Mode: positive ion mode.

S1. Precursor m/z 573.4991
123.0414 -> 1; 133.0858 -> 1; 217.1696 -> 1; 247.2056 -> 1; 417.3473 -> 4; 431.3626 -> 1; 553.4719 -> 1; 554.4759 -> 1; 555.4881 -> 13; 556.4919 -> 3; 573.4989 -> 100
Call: Peaks explained: 555.4881 C36H63N2O2+, 417.3473 C26H45N2O2+. C36H65N2O3+ fits the precursor and fragments; [M+H]+ of C36H64N2O3. Structure not assigned. Retention time: 464 s.

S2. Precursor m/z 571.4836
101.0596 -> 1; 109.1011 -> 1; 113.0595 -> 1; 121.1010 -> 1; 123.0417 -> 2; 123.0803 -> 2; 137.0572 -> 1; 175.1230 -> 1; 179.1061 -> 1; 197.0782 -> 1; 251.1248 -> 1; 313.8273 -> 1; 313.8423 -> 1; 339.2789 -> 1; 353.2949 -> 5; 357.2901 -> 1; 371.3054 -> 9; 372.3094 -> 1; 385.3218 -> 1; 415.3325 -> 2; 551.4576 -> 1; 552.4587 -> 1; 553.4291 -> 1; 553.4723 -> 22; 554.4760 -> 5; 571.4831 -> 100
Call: Best ion formula, uncertain: C36H63N2O3+. Retention time: 469 s.

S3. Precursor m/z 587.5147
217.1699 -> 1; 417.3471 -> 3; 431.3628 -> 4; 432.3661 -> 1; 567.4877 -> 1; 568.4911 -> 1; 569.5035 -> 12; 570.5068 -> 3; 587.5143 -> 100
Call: Ion C37H67N2O3+; neutral C37H66N2O3, RDBE 6; structure open. Retention time: 471 s.

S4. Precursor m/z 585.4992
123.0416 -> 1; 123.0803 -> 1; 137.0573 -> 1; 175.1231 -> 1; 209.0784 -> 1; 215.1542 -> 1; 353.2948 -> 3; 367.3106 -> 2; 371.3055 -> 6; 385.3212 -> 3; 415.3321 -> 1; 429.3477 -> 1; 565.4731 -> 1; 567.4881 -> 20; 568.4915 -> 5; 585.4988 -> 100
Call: Level 4: C37H64N2O3 | [M+H]+. Retention time: 476 s.

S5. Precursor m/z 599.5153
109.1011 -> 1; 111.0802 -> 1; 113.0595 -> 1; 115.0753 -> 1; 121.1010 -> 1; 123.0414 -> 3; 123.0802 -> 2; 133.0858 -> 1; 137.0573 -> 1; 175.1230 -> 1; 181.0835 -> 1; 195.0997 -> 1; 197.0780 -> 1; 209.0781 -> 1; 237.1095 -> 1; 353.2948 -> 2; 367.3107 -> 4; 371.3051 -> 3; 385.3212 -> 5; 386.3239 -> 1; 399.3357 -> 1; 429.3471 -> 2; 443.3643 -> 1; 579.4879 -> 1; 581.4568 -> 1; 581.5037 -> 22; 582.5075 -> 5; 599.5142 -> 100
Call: Main product ions: 581.5037 C38H65N2O2+, 385.3212 C25H41N2O+. Level 4: C38H66N2O3 | [M+H]+. Retention time: 483 s.

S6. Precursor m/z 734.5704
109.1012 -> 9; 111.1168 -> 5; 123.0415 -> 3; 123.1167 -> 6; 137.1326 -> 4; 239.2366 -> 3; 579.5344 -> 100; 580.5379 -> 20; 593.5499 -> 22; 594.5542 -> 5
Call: Assigned ions: 593.5499 C38H73O4+, 579.5344 C37H71O4+. The ion is C40H81NO8P+. Likely class: Glycerophospholipids. Retention time: 503 s.

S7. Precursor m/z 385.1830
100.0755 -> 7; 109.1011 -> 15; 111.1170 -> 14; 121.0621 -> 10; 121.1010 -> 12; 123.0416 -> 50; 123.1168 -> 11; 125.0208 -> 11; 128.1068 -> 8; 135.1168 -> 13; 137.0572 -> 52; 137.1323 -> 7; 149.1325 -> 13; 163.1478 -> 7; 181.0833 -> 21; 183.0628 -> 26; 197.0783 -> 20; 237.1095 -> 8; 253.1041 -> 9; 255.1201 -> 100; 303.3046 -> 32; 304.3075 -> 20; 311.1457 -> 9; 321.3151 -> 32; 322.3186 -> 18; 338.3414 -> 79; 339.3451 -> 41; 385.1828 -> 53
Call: Main product ions: 255.1201 C11H20NaO5+, 183.0628 C7H12NaO4+, 137.0572 C6H10NaO2+, 123.0416 C5H8NaO2+. Likely formula C17H30O8 ([M+Na]+, ion C17H30NaO8+). Retention time: 511 s.

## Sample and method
Organism: Streptomyces sp.
MS platform: Q Exactive
Time: 14 days
Medium: ISP-2 agar
Extract: methanol
Material: culture extract
Method: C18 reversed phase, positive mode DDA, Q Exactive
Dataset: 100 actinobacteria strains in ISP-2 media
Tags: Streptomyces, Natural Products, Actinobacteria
